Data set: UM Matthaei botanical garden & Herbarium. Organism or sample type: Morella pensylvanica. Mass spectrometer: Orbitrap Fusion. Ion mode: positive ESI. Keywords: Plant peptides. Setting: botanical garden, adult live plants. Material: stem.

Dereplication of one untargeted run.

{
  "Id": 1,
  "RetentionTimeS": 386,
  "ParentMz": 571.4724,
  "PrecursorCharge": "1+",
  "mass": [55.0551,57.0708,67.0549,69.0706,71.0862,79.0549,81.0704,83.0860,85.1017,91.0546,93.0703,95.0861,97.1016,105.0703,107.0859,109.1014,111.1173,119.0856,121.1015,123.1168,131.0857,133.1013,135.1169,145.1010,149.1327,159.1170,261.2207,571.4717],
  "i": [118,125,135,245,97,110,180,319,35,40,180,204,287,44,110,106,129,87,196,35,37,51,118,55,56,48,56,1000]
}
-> Composition C37H63O4+; not identified further. Confidence 0.99.
Peak formulas, by exact mass: 55.0551: C4H7+; 57.0708: C4H9+; 67.0549: C5H7+; 69.0706: C5H9+; 71.0862: C5H11+; 79.0549: C6H7+; 81.0704: C6H9+; 83.0860: C6H11+; 85.1017: C6H13+; 91.0546: C7H7+; 93.0703: C7H9+; 95.0861: C7H11+; 97.1016: C7H13+; 105.0703: C8H9+; 107.0859: C8H11+; 109.1014: C8H13+; 111.1173: C8H15+; 119.0856: C9H11+; 121.1015: C9H13+; 123.1168: C9H15+; 131.0857: C10H11+; 133.1013: C10H13+; 135.1169: C10H15+; 145.1010: C11H13+; 149.1327: C11H17+; 159.1170: C12H15+; 261.2207: C18H29O+; 571.4717: C37H63O4+ (precursor)

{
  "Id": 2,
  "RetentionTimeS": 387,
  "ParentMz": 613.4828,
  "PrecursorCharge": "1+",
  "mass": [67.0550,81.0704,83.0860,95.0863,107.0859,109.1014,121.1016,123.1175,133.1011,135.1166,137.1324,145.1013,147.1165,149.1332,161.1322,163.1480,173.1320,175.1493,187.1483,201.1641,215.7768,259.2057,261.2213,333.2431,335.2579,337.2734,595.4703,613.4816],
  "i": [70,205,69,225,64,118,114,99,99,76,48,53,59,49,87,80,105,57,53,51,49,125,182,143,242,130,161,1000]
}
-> Composition C39H65O5+; not identified further. Likely class: Glycerolipids. Confidence 1.00.
Peak formulas, by exact mass: 67.0550: C5H7+; 81.0704: C6H9+; 83.0860: C6H11+; 95.0863: C7H11+; 107.0859: C8H11+; 109.1014: C8H13+; 121.1016: C9H13+; 123.1175: C9H15+; 133.1011: C10H13+; 135.1166: C10H15+; 137.1324: C10H17+; 145.1013: C11H13+; 147.1165: C11H15+; 149.1332: C11H17+; 161.1322: C12H17+; 163.1480: C12H19+; 173.1320: C13H17+; 187.1483: C14H19+; 201.1641: C15H21+; 259.2057: C18H27O+; 261.2213: C18H29O+; 333.2431: C21H33O3+; 335.2579: C21H35O3+; 337.2734: C21H37O3+; 595.4703: C39H63O4+; 613.4816: C39H65O5+ (precursor)

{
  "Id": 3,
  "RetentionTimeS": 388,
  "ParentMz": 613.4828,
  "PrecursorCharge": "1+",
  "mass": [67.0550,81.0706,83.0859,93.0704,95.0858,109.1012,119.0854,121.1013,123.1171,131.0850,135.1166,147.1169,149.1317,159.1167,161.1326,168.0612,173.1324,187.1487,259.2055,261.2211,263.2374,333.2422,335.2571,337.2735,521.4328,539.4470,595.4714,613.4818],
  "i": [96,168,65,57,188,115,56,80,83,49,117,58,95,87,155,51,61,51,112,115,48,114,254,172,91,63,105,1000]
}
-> Composition C39H65O5+; not identified further. Likely class: Glycerolipids. Confidence 1.00.
Peak formulas, by exact mass: 67.0550: C5H7+; 81.0706: C6H9+; 83.0859: C6H11+; 93.0704: C7H9+; 95.0858: C7H11+; 109.1012: C8H13+; 119.0854: C9H11+; 121.1013: C9H13+; 123.1171: C9H15+; 131.0850: C10H11+; 135.1166: C10H15+; 147.1169: C11H15+; 149.1317: C11H17+; 159.1167: C12H15+; 161.1326: C12H17+; 173.1324: C13H17+; 187.1487: C14H19+; 259.2055: C18H27O+; 261.2211: C18H29O+; 263.2374: C18H31O+; 333.2422: C21H33O3+; 335.2571: C21H35O3+; 337.2735: C21H37O3+; 539.4470: C36H59O3+; 595.4714: C39H63O4+; 613.4818: C39H65O5+ (precursor)

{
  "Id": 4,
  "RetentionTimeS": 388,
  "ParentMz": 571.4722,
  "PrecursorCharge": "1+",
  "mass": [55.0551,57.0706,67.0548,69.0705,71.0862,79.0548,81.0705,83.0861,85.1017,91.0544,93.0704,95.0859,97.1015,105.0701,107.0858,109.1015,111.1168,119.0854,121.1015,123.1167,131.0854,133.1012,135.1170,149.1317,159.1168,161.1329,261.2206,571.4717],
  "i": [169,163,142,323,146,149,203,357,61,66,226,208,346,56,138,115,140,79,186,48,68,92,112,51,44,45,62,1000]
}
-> Composition C37H63O4+; not identified further. Likely class: Glycerolipids. Confidence 0.99.
Peak formulas, by exact mass: 55.0551: C4H7+; 57.0706: C4H9+; 67.0548: C5H7+; 69.0705: C5H9+; 71.0862: C5H11+; 79.0548: C6H7+; 81.0705: C6H9+; 83.0861: C6H11+; 85.1017: C6H13+; 91.0544: C7H7+; 93.0704: C7H9+; 95.0859: C7H11+; 97.1015: C7H13+; 105.0701: C8H9+; 107.0858: C8H11+; 109.1015: C8H13+; 111.1168: C8H15+; 119.0854: C9H11+; 121.1015: C9H13+; 123.1167: C9H15+; 131.0854: C10H11+; 133.1012: C10H13+; 135.1170: C10H15+; 149.1317: C11H17+; 159.1168: C12H15+; 161.1329: C12H17+; 261.2206: C18H29O+; 571.4717: C37H63O4+ (precursor)

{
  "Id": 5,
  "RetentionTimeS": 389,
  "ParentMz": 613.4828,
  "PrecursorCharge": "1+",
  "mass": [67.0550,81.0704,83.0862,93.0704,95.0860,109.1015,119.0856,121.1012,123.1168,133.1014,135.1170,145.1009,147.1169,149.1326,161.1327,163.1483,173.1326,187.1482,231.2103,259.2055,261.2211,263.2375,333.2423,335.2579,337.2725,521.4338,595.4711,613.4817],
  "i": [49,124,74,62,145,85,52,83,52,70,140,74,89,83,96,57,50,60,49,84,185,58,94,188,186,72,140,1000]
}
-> Composition C39H65O5+; not identified further. Likely class: Glycerolipids. Confidence 1.00.
Peak formulas, by exact mass: 67.0550: C5H7+; 81.0704: C6H9+; 83.0862: C6H11+; 93.0704: C7H9+; 95.0860: C7H11+; 109.1015: C8H13+; 119.0856: C9H11+; 121.1012: C9H13+; 123.1168: C9H15+; 133.1014: C10H13+; 135.1170: C10H15+; 145.1009: C11H13+; 147.1169: C11H15+; 149.1326: C11H17+; 161.1327: C12H17+; 163.1483: C12H19+; 173.1326: C13H17+; 187.1482: C14H19+; 231.2103: C17H27+; 259.2055: C18H27O+; 261.2211: C18H29O+; 263.2375: C18H31O+; 333.2423: C21H33O3+; 335.2579: C21H35O3+; 337.2725: C21H37O3+; 521.4338: C36H57O2+; 595.4711: C39H63O4+; 613.4817: C39H65O5+ (precursor)

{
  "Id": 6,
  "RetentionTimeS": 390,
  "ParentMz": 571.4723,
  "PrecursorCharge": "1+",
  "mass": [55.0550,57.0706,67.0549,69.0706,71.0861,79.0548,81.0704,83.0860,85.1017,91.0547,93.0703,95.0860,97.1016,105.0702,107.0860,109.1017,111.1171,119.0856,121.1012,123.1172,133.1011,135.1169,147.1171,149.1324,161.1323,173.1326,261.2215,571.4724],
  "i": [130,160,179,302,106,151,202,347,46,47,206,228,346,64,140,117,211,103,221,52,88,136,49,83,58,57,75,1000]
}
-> Composition C37H63O4+; not identified further. Likely class: Glycerolipids. Confidence 0.99.
Peak formulas, by exact mass: 55.0550: C4H7+; 57.0706: C4H9+; 67.0549: C5H7+; 69.0706: C5H9+; 71.0861: C5H11+; 79.0548: C6H7+; 81.0704: C6H9+; 83.0860: C6H11+; 85.1017: C6H13+; 91.0547: C7H7+; 93.0703: C7H9+; 95.0860: C7H11+; 97.1016: C7H13+; 105.0702: C8H9+; 107.0860: C8H11+; 109.1017: C8H13+; 111.1171: C8H15+; 119.0856: C9H11+; 121.1012: C9H13+; 123.1172: C9H15+; 133.1011: C10H13+; 135.1169: C10H15+; 147.1171: C11H15+; 149.1324: C11H17+; 161.1323: C12H17+; 173.1326: C13H17+; 261.2215: C18H29O+; 571.4724: C37H63O4+ (precursor)

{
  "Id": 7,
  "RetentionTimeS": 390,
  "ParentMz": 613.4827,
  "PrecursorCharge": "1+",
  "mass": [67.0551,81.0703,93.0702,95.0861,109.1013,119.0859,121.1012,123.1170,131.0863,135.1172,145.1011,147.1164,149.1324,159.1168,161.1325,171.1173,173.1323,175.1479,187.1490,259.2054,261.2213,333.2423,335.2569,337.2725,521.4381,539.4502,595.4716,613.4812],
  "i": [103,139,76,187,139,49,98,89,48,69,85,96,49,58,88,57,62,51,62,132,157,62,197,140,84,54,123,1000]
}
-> Composition C39H65O5+; not identified further. Likely class: Glycerolipids. Confidence 1.00.
Peak formulas, by exact mass: 67.0551: C5H7+; 81.0703: C6H9+; 93.0702: C7H9+; 95.0861: C7H11+; 109.1013: C8H13+; 119.0859: C9H11+; 121.1012: C9H13+; 123.1170: C9H15+; 131.0863: C10H11+; 135.1172: C10H15+; 145.1011: C11H13+; 147.1164: C11H15+; 149.1324: C11H17+; 159.1168: C12H15+; 161.1325: C12H17+; 171.1173: C13H15+; 173.1323: C13H17+; 175.1479: C13H19+; 187.1490: C14H19+; 259.2054: C18H27O+; 261.2213: C18H29O+; 333.2423: C21H33O3+; 335.2569: C21H35O3+; 337.2725: C21H37O3+; 521.4381: C36H57O2+; 595.4716: C39H63O4+; 613.4812: C39H65O5+ (precursor)

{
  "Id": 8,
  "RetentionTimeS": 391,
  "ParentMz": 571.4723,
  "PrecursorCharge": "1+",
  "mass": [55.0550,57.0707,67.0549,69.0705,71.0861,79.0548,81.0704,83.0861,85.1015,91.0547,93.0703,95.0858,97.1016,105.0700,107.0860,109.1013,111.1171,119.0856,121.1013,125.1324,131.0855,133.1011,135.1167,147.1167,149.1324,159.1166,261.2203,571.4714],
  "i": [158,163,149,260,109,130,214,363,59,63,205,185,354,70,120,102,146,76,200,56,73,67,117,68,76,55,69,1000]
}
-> Composition C37H63O4+; not identified further. Likely class: Glycerolipids. Confidence 0.99.
Peak formulas, by exact mass: 55.0550: C4H7+; 57.0707: C4H9+; 67.0549: C5H7+; 69.0705: C5H9+; 71.0861: C5H11+; 79.0548: C6H7+; 81.0704: C6H9+; 83.0861: C6H11+; 85.1015: C6H13+; 91.0547: C7H7+; 93.0703: C7H9+; 95.0858: C7H11+; 97.1016: C7H13+; 105.0700: C8H9+; 107.0860: C8H11+; 109.1013: C8H13+; 111.1171: C8H15+; 119.0856: C9H11+; 121.1013: C9H13+; 125.1324: C9H17+; 131.0855: C10H11+; 133.1011: C10H13+; 135.1167: C10H15+; 147.1167: C11H15+; 149.1324: C11H17+; 159.1166: C12H15+; 261.2203: C18H29O+; 571.4714: C37H63O4+ (precursor)

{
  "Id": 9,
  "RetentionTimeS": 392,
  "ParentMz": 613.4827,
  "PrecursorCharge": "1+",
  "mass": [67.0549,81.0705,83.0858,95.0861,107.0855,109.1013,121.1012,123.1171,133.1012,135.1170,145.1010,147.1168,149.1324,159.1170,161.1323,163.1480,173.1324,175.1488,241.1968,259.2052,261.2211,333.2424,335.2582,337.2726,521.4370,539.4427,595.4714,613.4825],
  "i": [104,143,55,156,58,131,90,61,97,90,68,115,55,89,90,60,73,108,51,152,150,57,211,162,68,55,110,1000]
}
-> Likely formula C39H64O5 ([M+H]+, ion C39H65O5+). Likely class: Glycerolipids. Confidence 0.96.
Peak formulas, by exact mass: 67.0549: C5H7+; 81.0705: C6H9+; 83.0858: C6H11+; 95.0861: C7H11+; 107.0855: C8H11+; 109.1013: C8H13+; 121.1012: C9H13+; 123.1171: C9H15+; 133.1012: C10H13+; 135.1170: C10H15+; 145.1010: C11H13+; 147.1168: C11H15+; 149.1324: C11H17+; 159.1170: C12H15+; 161.1323: C12H17+; 163.1480: C12H19+; 173.1324: C13H17+; 175.1488: C13H19+; 259.2052: C18H27O+; 261.2211: C18H29O+; 333.2424: C21H33O3+; 335.2582: C21H35O3+; 337.2726: C21H37O3+; 521.4370: C36H57O2+; 595.4714: C39H63O4+; 613.4825: C39H65O5+ (precursor)

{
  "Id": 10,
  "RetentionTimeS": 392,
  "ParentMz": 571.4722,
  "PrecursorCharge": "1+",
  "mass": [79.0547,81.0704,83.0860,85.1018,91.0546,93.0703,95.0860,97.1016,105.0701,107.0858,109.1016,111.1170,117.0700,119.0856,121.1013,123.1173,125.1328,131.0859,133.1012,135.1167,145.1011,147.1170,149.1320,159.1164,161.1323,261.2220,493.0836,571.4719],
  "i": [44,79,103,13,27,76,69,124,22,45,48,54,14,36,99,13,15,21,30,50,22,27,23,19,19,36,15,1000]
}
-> Composition C37H63O4+; not identified further. Likely class: Glycerolipids. Confidence 0.99.
Peak formulas, by exact mass: 79.0547: C6H7+; 81.0704: C6H9+; 83.0860: C6H11+; 85.1018: C6H13+; 91.0546: C7H7+; 93.0703: C7H9+; 95.0860: C7H11+; 97.1016: C7H13+; 105.0701: C8H9+; 107.0858: C8H11+; 109.1016: C8H13+; 111.1170: C8H15+; 117.0700: C9H9+; 119.0856: C9H11+; 121.1013: C9H13+; 123.1173: C9H15+; 125.1328: C9H17+; 131.0859: C10H11+; 133.1012: C10H13+; 135.1167: C10H15+; 145.1011: C11H13+; 147.1170: C11H15+; 149.1320: C11H17+; 159.1164: C12H15+; 161.1323: C12H17+; 261.2220: C18H29O+; 571.4719: C37H63O4+ (precursor)

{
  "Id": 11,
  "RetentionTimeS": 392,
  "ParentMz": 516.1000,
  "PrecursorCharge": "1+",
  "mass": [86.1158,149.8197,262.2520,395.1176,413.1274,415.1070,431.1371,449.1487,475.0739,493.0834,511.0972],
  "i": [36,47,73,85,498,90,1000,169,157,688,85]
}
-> Unknown.

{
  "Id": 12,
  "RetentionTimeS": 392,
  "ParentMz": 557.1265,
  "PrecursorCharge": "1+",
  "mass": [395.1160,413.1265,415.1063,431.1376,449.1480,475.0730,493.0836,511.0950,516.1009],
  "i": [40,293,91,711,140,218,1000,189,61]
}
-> Not annotated.

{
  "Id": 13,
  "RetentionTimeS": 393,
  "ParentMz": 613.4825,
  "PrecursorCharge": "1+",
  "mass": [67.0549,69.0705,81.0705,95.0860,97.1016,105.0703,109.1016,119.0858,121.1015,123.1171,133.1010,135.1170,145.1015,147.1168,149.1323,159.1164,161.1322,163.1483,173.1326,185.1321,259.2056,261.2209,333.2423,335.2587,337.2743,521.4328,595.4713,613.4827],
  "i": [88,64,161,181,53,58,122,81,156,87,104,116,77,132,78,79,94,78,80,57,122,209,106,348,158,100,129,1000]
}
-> Composition C39H65O5+; not identified further. Confidence 1.00.
Peak formulas, by exact mass: 67.0549: C5H7+; 69.0705: C5H9+; 81.0705: C6H9+; 95.0860: C7H11+; 97.1016: C7H13+; 105.0703: C8H9+; 109.1016: C8H13+; 119.0858: C9H11+; 121.1015: C9H13+; 123.1171: C9H15+; 133.1010: C10H13+; 135.1170: C10H15+; 145.1015: C11H13+; 147.1168: C11H15+; 149.1323: C11H17+; 159.1164: C12H15+; 161.1322: C12H17+; 163.1483: C12H19+; 173.1326: C13H17+; 185.1321: C14H17+; 259.2056: C18H27O+; 261.2209: C18H29O+; 333.2423: C21H33O3+; 335.2587: C21H35O3+; 337.2743: C21H37O3+; 595.4713: C39H63O4+; 613.4827: C39H65O5+ (precursor)

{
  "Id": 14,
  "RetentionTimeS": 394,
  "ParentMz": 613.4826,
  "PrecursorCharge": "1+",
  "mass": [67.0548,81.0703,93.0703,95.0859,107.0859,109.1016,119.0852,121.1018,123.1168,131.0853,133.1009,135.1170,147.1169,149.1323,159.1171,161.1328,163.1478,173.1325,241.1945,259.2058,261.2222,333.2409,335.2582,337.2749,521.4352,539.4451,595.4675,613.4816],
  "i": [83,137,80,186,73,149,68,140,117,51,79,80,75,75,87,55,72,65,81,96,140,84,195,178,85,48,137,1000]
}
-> Composition C39H65O5+; not identified further. Confidence 1.00.
Peak formulas, by exact mass: 67.0548: C5H7+; 81.0703: C6H9+; 93.0703: C7H9+; 95.0859: C7H11+; 107.0859: C8H11+; 109.1016: C8H13+; 119.0852: C9H11+; 121.1018: C9H13+; 123.1168: C9H15+; 131.0853: C10H11+; 133.1009: C10H13+; 135.1170: C10H15+; 147.1169: C11H15+; 149.1323: C11H17+; 159.1171: C12H15+; 161.1328: C12H17+; 163.1478: C12H19+; 173.1325: C13H17+; 241.1945: C18H25+; 259.2058: C18H27O+; 261.2222: C18H29O+; 335.2582: C21H35O3+; 337.2749: C21H37O3+; 521.4352: C36H57O2+; 539.4451: C36H59O3+; 613.4816: C39H65O5+ (precursor)

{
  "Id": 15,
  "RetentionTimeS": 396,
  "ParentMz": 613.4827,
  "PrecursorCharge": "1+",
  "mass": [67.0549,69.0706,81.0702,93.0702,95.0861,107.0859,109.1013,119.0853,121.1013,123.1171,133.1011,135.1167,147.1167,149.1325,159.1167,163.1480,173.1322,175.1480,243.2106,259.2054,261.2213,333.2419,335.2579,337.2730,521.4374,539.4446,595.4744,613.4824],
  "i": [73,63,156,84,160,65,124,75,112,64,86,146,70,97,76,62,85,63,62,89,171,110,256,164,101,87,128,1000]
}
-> Composition C39H65O5+; not identified further. Likely class: Glycerolipids. Confidence 1.00.
Peak formulas, by exact mass: 67.0549: C5H7+; 69.0706: C5H9+; 81.0702: C6H9+; 93.0702: C7H9+; 95.0861: C7H11+; 107.0859: C8H11+; 109.1013: C8H13+; 119.0853: C9H11+; 121.1013: C9H13+; 123.1171: C9H15+; 133.1011: C10H13+; 135.1167: C10H15+; 147.1167: C11H15+; 149.1325: C11H17+; 159.1167: C12H15+; 163.1480: C12H19+; 173.1322: C13H17+; 175.1480: C13H19+; 243.2106: C18H27+; 259.2054: C18H27O+; 261.2213: C18H29O+; 333.2419: C21H33O3+; 335.2579: C21H35O3+; 337.2730: C21H37O3+; 521.4374: C36H57O2+; 539.4446: C36H59O3+; 595.4744: C39H63O4+; 613.4824: C39H65O5+ (precursor)

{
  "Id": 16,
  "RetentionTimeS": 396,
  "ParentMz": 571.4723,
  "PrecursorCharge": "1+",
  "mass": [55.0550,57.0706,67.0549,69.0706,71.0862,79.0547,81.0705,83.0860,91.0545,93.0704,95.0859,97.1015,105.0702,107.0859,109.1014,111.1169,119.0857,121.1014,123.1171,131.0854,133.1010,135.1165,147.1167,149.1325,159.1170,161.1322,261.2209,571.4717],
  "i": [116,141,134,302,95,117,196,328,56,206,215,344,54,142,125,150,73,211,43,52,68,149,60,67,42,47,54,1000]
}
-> Composition C37H63O4+; not identified further. Likely class: Glycerolipids. Confidence 0.99.
Peak formulas, by exact mass: 55.0550: C4H7+; 57.0706: C4H9+; 67.0549: C5H7+; 69.0706: C5H9+; 71.0862: C5H11+; 79.0547: C6H7+; 81.0705: C6H9+; 83.0860: C6H11+; 91.0545: C7H7+; 93.0704: C7H9+; 95.0859: C7H11+; 97.1015: C7H13+; 105.0702: C8H9+; 107.0859: C8H11+; 109.1014: C8H13+; 111.1169: C8H15+; 119.0857: C9H11+; 121.1014: C9H13+; 123.1171: C9H15+; 131.0854: C10H11+; 133.1010: C10H13+; 135.1165: C10H15+; 147.1167: C11H15+; 149.1325: C11H17+; 159.1170: C12H15+; 161.1322: C12H17+; 261.2209: C18H29O+; 571.4717: C37H63O4+ (precursor)

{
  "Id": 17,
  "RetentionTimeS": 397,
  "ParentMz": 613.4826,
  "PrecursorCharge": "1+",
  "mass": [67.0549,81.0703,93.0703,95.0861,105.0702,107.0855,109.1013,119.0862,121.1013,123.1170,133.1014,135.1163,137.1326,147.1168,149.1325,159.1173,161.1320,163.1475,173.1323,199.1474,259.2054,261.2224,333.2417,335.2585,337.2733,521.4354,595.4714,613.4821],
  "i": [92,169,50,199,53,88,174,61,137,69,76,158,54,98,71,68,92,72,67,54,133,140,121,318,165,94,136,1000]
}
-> Composition C39H65O5+; not identified further. Likely class: Glycerolipids. Confidence 1.00.
Peak formulas, by exact mass: 67.0549: C5H7+; 81.0703: C6H9+; 93.0703: C7H9+; 95.0861: C7H11+; 105.0702: C8H9+; 107.0855: C8H11+; 109.1013: C8H13+; 119.0862: C9H11+; 121.1013: C9H13+; 123.1170: C9H15+; 133.1014: C10H13+; 135.1163: C10H15+; 137.1326: C10H17+; 147.1168: C11H15+; 149.1325: C11H17+; 159.1173: C12H15+; 161.1320: C12H17+; 163.1475: C12H19+; 173.1323: C13H17+; 199.1474: C15H19+; 259.2054: C18H27O+; 261.2224: C18H29O+; 333.2417: C21H33O3+; 335.2585: C21H35O3+; 337.2733: C21H37O3+; 521.4354: C36H57O2+; 595.4714: C39H63O4+; 613.4821: C39H65O5+ (precursor)

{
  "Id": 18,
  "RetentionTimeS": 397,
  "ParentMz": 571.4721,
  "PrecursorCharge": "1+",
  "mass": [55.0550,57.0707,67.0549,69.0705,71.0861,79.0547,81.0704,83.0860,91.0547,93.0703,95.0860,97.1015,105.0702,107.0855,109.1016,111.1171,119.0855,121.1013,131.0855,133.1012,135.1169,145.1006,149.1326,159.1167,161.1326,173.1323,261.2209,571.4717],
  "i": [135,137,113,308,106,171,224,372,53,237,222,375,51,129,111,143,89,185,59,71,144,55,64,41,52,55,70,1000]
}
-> Composition C37H63O4+; not identified further. Likely class: Glycerolipids. Confidence 0.99.
Peak formulas, by exact mass: 55.0550: C4H7+; 57.0707: C4H9+; 67.0549: C5H7+; 69.0705: C5H9+; 71.0861: C5H11+; 79.0547: C6H7+; 81.0704: C6H9+; 83.0860: C6H11+; 91.0547: C7H7+; 93.0703: C7H9+; 95.0860: C7H11+; 97.1015: C7H13+; 105.0702: C8H9+; 107.0855: C8H11+; 109.1016: C8H13+; 111.1171: C8H15+; 119.0855: C9H11+; 121.1013: C9H13+; 131.0855: C10H11+; 133.1012: C10H13+; 135.1169: C10H15+; 145.1006: C11H13+; 149.1326: C11H17+; 159.1167: C12H15+; 161.1326: C12H17+; 173.1323: C13H17+; 261.2209: C18H29O+; 571.4717: C37H63O4+ (precursor)

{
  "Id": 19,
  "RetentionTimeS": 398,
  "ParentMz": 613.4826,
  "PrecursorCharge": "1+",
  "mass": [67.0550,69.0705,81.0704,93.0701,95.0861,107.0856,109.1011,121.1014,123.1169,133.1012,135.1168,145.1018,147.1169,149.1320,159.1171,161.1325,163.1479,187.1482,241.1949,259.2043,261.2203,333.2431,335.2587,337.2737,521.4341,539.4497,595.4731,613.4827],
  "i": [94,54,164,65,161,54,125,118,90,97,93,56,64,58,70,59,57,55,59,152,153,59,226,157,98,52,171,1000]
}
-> Composition C39H65O5+; not identified further. Confidence 1.00.
Peak formulas, by exact mass: 67.0550: C5H7+; 69.0705: C5H9+; 81.0704: C6H9+; 93.0701: C7H9+; 95.0861: C7H11+; 107.0856: C8H11+; 109.1011: C8H13+; 121.1014: C9H13+; 123.1169: C9H15+; 133.1012: C10H13+; 135.1168: C10H15+; 145.1018: C11H13+; 147.1169: C11H15+; 149.1320: C11H17+; 159.1171: C12H15+; 161.1325: C12H17+; 163.1479: C12H19+; 187.1482: C14H19+; 241.1949: C18H25+; 261.2203: C18H29O+; 333.2431: C21H33O3+; 335.2587: C21H35O3+; 337.2737: C21H37O3+; 521.4341: C36H57O2+; 595.4731: C39H63O4+; 613.4827: C39H65O5+ (precursor)

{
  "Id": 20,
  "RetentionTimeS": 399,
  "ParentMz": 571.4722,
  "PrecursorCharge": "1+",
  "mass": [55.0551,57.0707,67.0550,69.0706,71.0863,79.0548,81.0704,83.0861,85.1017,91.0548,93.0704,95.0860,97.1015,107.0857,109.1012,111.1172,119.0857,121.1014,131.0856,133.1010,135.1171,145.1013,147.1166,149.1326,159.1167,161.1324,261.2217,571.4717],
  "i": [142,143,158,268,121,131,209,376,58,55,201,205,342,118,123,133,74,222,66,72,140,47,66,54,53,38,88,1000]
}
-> Composition C37H63O4+; not identified further. Likely class: Glycerolipids. Confidence 0.99.
Peak formulas, by exact mass: 55.0551: C4H7+; 57.0707: C4H9+; 67.0550: C5H7+; 69.0706: C5H9+; 71.0863: C5H11+; 79.0548: C6H7+; 81.0704: C6H9+; 83.0861: C6H11+; 85.1017: C6H13+; 91.0548: C7H7+; 93.0704: C7H9+; 95.0860: C7H11+; 97.1015: C7H13+; 107.0857: C8H11+; 109.1012: C8H13+; 111.1172: C8H15+; 119.0857: C9H11+; 121.1014: C9H13+; 131.0856: C10H11+; 133.1010: C10H13+; 135.1171: C10H15+; 145.1013: C11H13+; 147.1166: C11H15+; 149.1326: C11H17+; 159.1167: C12H15+; 161.1324: C12H17+; 261.2217: C18H29O+; 571.4717: C37H63O4+ (precursor)

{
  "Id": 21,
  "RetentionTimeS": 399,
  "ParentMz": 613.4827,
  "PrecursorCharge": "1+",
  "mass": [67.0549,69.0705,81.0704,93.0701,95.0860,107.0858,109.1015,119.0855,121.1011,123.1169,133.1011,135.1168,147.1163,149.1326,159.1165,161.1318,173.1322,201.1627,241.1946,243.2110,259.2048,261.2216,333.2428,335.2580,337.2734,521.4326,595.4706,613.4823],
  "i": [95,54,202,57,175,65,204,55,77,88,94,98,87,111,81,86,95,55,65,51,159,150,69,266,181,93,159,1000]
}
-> Composition C39H65O5+; not identified further. Confidence 1.00.
Peak formulas, by exact mass: 67.0549: C5H7+; 69.0705: C5H9+; 81.0704: C6H9+; 93.0701: C7H9+; 95.0860: C7H11+; 107.0858: C8H11+; 109.1015: C8H13+; 119.0855: C9H11+; 121.1011: C9H13+; 123.1169: C9H15+; 133.1011: C10H13+; 135.1168: C10H15+; 147.1163: C11H15+; 149.1326: C11H17+; 159.1165: C12H15+; 161.1318: C12H17+; 173.1322: C13H17+; 241.1946: C18H25+; 243.2110: C18H27+; 259.2048: C18H27O+; 261.2216: C18H29O+; 333.2428: C21H33O3+; 335.2580: C21H35O3+; 337.2734: C21H37O3+; 595.4706: C39H63O4+; 613.4823: C39H65O5+ (precursor)

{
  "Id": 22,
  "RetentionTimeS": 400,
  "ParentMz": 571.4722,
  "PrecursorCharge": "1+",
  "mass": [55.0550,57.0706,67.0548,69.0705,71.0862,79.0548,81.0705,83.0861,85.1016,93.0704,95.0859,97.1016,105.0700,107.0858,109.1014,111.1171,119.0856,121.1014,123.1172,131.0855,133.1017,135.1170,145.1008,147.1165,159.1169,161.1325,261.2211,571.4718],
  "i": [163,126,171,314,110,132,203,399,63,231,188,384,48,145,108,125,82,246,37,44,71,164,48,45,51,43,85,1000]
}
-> Composition C37H63O4+; not identified further. Likely class: Glycerolipids. Confidence 0.99.
Peak formulas, by exact mass: 55.0550: C4H7+; 57.0706: C4H9+; 67.0548: C5H7+; 69.0705: C5H9+; 71.0862: C5H11+; 79.0548: C6H7+; 81.0705: C6H9+; 83.0861: C6H11+; 85.1016: C6H13+; 93.0704: C7H9+; 95.0859: C7H11+; 97.1016: C7H13+; 105.0700: C8H9+; 107.0858: C8H11+; 109.1014: C8H13+; 111.1171: C8H15+; 119.0856: C9H11+; 121.1014: C9H13+; 123.1172: C9H15+; 131.0855: C10H11+; 133.1017: C10H13+; 135.1170: C10H15+; 145.1008: C11H13+; 147.1165: C11H15+; 159.1169: C12H15+; 161.1325: C12H17+; 261.2211: C18H29O+; 571.4718: C37H63O4+ (precursor)
